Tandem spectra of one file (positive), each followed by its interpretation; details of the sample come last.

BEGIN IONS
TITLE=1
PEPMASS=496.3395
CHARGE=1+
184.073 100 C5H15NO4P+
104.107 66 C5H14NO+
496.339 10 precursor
86.096 5 C5H12N+
478.328 5 C24H49NO6P+ loss of H2O
END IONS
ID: [M+H]+ of LPC 16:0, C24H50NO7P (rule-based lipid annotation). The spectrum gives chain length, not branching or attachment site. Retention time: 1139 s.

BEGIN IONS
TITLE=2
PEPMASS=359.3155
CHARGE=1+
57.070 100 C4H9+
99.044 96
95.085 91 C7H11+
71.085 82 C5H11+
85.101 68 C6H13+
81.070 54 C6H9+
109.101 54 C8H13+
97.101 45 C7H13+
341.305 37 C21H41O3+ loss of H2O
83.085 36 C6H11+
100.047 35
123.117 28 C9H15+
111.116 24 C8H15+
67.054 23 C5H7+
69.070 17 C5H9+
55.054 12 C4H7+
73.047 10
57.034 9 C3H5O+
137.133 9 C10H17+
229.001 7
285.276 6
91.057 6
267.268 6
135.116 6 C10H15+
177.088 5
149.133 5
341.016 5
55.018 5
225.162 5
END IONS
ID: [M+H]+ of C21H42O4. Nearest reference: MG 18:0; the fit is partial. The spectrum gives chain length, not branching or attachment site. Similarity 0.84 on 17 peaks. Retention time: 1140 s.

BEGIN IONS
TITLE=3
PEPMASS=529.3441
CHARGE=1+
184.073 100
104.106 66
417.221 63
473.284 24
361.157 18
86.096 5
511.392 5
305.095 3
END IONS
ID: Unknown. Retention time: 1140 s.

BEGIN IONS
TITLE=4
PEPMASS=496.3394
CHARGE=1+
184.073 100 C5H15NO4P+
104.107 64 C5H14NO+
185.077 29
105.110 13
479.335 7
86.096 4
END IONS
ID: Level 3: LPC 16:0 | C24H50NO7P | [M+H]+. Retention time: 1141 s.

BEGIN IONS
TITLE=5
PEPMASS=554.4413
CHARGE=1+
354.336 100 C22H44NO2+
554.440 29 precursor
123.116 25 C9H15+
413.266 18
297.278 13 C19H37O2+
102.091 4
314.305 4
81.069 3
END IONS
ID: Best ion formula, uncertain: C32H60NO6+. Retention time: 1141 s.

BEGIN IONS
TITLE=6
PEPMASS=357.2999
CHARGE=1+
115.039 100 C5H7O3+
87.044 14 C4H7O2+
71.085 11 C5H11+
57.070 10 C4H9+
133.049 6 C5H9O4+
END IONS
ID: Ion C21H41O4+, likely [M+H]+ of C21H40O4; structure open. Retention time: 1142 s.
Possible structures for C21H40O4 [M+H]+ (probability): bis(2-ethylhexyl) pentanedioate, CCCCC(CC)COC(=O)CCCC(=O)OCC(CC)CCCC: 0.14; bis(2-ethylhexyl) 2-methylbutanedioate, CCCCC(CC)COC(=O)CC(C)C(=O)OCC(CC)CCCC: 0.03; not listed: 0.83

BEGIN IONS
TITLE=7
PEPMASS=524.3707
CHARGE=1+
184.073 100 C5H15NO4P+
104.107 68 C5H14NO+
524.370 15 precursor
506.360 6 C26H53NO6P+ loss of H2O
86.096 4 C5H12N+
END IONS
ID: Lipid: LPC 18:0 (C26H54NO7P, [M+H]+). The spectrum gives chain length, not branching or attachment site. Retention time: 1142 s.

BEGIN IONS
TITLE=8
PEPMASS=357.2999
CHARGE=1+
115.039 100 C5H7O3+
99.044 39 C5H7O2+
116.042 31
87.044 14 C4H7O2+
71.085 12 C5H11+
57.070 12 C4H9+
133.049 6 C5H9O4+
72.089 4
88.047 3
END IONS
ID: Ion C21H41O4+, likely [M+H]+ of C21H40O4; structure open. Retention time: 1143 s.
Possible structures for C21H40O4 [M+H]+ (probability): bis(2-ethylhexyl) pentanedioate, CCCCC(CC)COC(=O)CCCC(=O)OCC(CC)CCCC: 0.13; bis(2-ethylhexyl) 2-methylbutanedioate, CCCCC(CC)COC(=O)CC(C)C(=O)OCC(CC)CCCC: 0.03; not listed: 0.84

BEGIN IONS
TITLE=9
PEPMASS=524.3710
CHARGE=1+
184.073 100 C5H15NO4P+
104.107 67 C5H14NO+
185.077 24
105.110 15
507.366 7
86.096 5 C5H12N+
END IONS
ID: Fragments are those of a lysophosphatidylcholine. Mass fits LPC 18:0, C26H54NO7P, as [M+H]+. Retention time: 1144 s.

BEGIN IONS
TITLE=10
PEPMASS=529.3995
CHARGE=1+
184.073 100 C9H12O4+•
104.107 70 C5H14NO+
529.400 16 precursor
417.219 9
511.390 5 C32H51N2O3+ loss of H2O
86.096 5 C5H12N+
473.282 4
END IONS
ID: Formula only (level 4): ion C32H53N2O4+; adduct uncertain. Retention time: 1144 s.

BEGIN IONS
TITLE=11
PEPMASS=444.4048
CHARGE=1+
203.128 100 C10H19O4+
185.117 73 C10H17O3+
139.112 22 C9H15O+
71.086 14 C5H11+
121.101 9 C9H13+
57.070 6 C4H9+
END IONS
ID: Ion formula C26H54NO4+; adduct and structure open. Retention time: 1145 s.

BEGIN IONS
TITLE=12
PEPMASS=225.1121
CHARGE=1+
55.018 100 C3H3O+
105.033 44 C7H5O+
81.070 38 C6H9+
79.054 15 C6H7+
57.070 5 C4H9+
95.085 5 C7H11+
209.012 4
69.070 4 C5H9+
END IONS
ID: Ion formula C12H17O4+; adduct and structure open. Retention time: 1145 s.

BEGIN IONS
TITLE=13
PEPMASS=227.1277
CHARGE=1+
55.054 100 C4H7+
83.085 44 C6H11+
73.028 21 C3H5O2+
55.018 9 C3H3O+
69.070 9 C5H9+
100.112 6
57.070 5 C4H9+
81.070 4 C6H9+
95.085 4
END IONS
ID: Ion C12H19O4+, likely [M+H]+ of C12H18O4; structure open. Retention time: 1145 s.
Possible structures for C12H18O4 [M+H]+ (probability): 1,6-Bis(acryloyloxy)hexane, C=CC(=O)OCCCCCCOC(=O)C=C: 0.48; (3-methyl-5-prop-2-enoyloxypentyl) prop-2-enoate, C=CC(=O)OCCC(C)CCOC(=O)C=C: 0.07; 2-prop-2-enoyloxyhexyl prop-2-enoate, C=CC(=O)OCC(CCCC)OC(=O)C=C: 0.04; 5-prop-2-enoyloxyhexyl prop-2-enoate, C=CC(=O)OCCCCC(C)OC(=O)C=C: 0.04; not listed: 0.37

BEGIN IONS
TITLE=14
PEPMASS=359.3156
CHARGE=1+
57.070 100 C4H9+
95.085 72 C7H11+
71.085 71 C5H11+
85.101 47 C6H13+
343.311 39
81.070 38 C6H9+
109.101 36 C8H13+
96.089 35
83.085 34 C6H11+
97.101 32 C7H13+
72.089 31
58.073 30
98.104 24
86.104 24
69.070 22 C5H9+
110.104 20
84.089 18
82.073 18
123.116 15 C9H15+
67.054 12 C5H7+
57.033 12 C3H5O+
111.117 11 C8H15+
124.120 11
55.054 10 C4H7+
112.120 9
70.073 8
97.093 7
68.058 6
137.133 6 C10H17+
287.286 6
129.019 5
269.274 5
135.117 5
87.107 5
341.306 5
89.060 4
END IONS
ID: MG 18:0, C21H42O4, [M+H]+ (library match). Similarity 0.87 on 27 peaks. Retention time: 1146 s.

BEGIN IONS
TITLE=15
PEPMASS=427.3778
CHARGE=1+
203.128 100 C10H19O4+
185.117 85 C10H17O3+
204.131 61
139.112 49 C9H15O+
186.121 47
140.115 28
71.085 22 C5H11+
121.101 21 C9H13+
57.070 17 C4H9+
122.104 9
81.070 7 C6H9+
149.096 6 C10H13O+
72.089 6
95.086 5 C7H11+
97.065 5 C6H9O+
69.070 4 C5H9+
111.117 4 C8H15+
97.101 3
157.122 3
150.100 3
203.150 3
END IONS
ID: Ion C26H51O4+, likely [M+H]+ of C26H50O4; structure open. Class: Fatty Acyls. Retention time: 1147 s.
Possible structures for C26H50O4 [M+H]+ (probability): bis (2ethylhexyl) sebacate, CCCCC(CC)COC(=O)CCCCCCCCC(=O)OCC(CC)CCCC: 0.10; Dioctyl sebacate, CCCCCCCCOC(=O)CCCCCCCCC(=O)OCCCCCCCC: 0.10; bis(6-methylheptyl) decanedioate, CC(C)CCCCCOC(=O)CCCCCCCCC(=O)OCCCCCC(C)C: 0.03; not listed: 0.77

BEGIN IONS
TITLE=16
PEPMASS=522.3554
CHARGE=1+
184.073 100 C5H15NO4P+
104.107 61 C5H14NO+
132.905 20
185.076 19
105.110 11
463.303 8
223.065 7
381.302 4
299.063 4
86.096 4
301.061 3
505.351 3
109.101 3
403.281 3
365.266 3
END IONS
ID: LPC 18:1, C26H52NO7P, [M+H]+; lysophosphatidylcholine by its class-specific fragments. Retention time: 1149 s.

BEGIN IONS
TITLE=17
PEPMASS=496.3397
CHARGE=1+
184.073 100 C5H15NO4P+
104.107 64 C5H14NO+
496.340 13 precursor
478.329 5 C24H49NO6P+ loss of H2O
396.384 5
100.039 5 C4H6NO2+
86.096 4 C5H12N+
83.085 4 C6H11+
182.117 4
END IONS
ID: Lipid: LPC 16:0 (C24H50NO7P, [M+H]+). Retention time: 1152 s.

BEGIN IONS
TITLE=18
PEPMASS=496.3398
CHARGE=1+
184.073 100 C5H15NO4P+
104.107 68 C5H14NO+
184.096 37 C9H14NO3+
185.076 26
105.110 16
479.332 6
86.096 4 C5H12N+
END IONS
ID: Lipid: LPC 16:0 (C24H50NO7P, [M+H]+). Retention time: 1154 s.

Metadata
Organism or sample type: Homo sapiens
MS platform: Orbitrap Eclipse
Material: plasma (NIST SRM 1950 reference material)
Dataset: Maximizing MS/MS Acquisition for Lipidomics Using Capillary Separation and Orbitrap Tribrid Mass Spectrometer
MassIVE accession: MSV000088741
